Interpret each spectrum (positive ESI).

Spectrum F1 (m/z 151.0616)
Abundant at m/z 151.061 [precursor].
Less abundant at m/z 110.035 [C4H4N3O+ loss of C2H3N].
Low abundance at m/z 56.050 [C3H6N+ loss of C3HN3O]; 65.039; 67.054; 69.034 [C4H5O+ loss of C2H2N4]; 81.033; 82.040 [C3H4N3+ loss of C3H3NO]; 86.060; 87.044; 87.063; 89.060; 94.040 [C4H4N3+ loss of C2H3NO]; 95.049; 95.068; 105.056; 105.070; 108.056 [C5H6N3+ loss of HNCO]; 109.065; 119.049; 123.044; 123.063; 128.045; 133.032; 133.051 [C6H5N4+ loss of H2O]; 134.060; 136.052; 137.060.
Identity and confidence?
The ion is C6H7N4O+. tR 1.2 min.

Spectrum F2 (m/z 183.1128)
Abundant at m/z 113.964; 124.076 [C7H10NO+ loss of C2H5NO].
Less abundant at m/z 96.044 [C5H6NO+ loss of C4H9NO]; 100.076 [C5H10NO+ loss of C4H5NO]; 131.974; 159.969; 183.113 [precursor].
Low abundance at m/z 56.050 [C3H6N+]; 56.942; 72.937; 90.948; 98.060 [C5H8NO+ loss of C4H7NO]; 123.091 [C7H11N2+ loss of C2H4O2]; 137.060 [C8H9O2+ loss of CH6N2]; 137.079; 141.102 [C7H13N2O+ loss of C2H2O]; 141.959; 165.054.
Annotation?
The ion is C9H15N2O2+. tR 1.2 min.
Possible structures for C9H14N2O2 [M+H]+ (probability): CC(=O)NCCCN1CC=CC1=O (in silico) (9%); CC#CC(=O)NCCCNC(C)=O (in silico) (4%); other (87%)

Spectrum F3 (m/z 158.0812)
Abundant at m/z 98.060 [C5H8NO+ loss of C2H4O2].
Less abundant at m/z 140.070 [C7H10NO2+ loss of H2O].
Low abundance at m/z 55.935; 70.065 [C4H8N+ loss of C3H4O3]; 112.076 [C6H10NO+ loss of CH2O2]; 158.081 [precursor].
Which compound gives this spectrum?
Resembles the [M+H-2H2O]+ spectrum of pantothenic acid (CC(C)(CO)C(O)C(=O)NCCC(=O)O, m/z 184.0968); the precursor differs by -C2H2. Ion formula C7H12NO3+. The formula is firmer than the structure. tR 1.8 min.

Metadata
Species: Mus musculus
Acquired on: Q Exactive
Extract: 70% methanol
Material: feces
Genotype: Baat knockout
Project: BAAT knockout mouse metabolome
Accession: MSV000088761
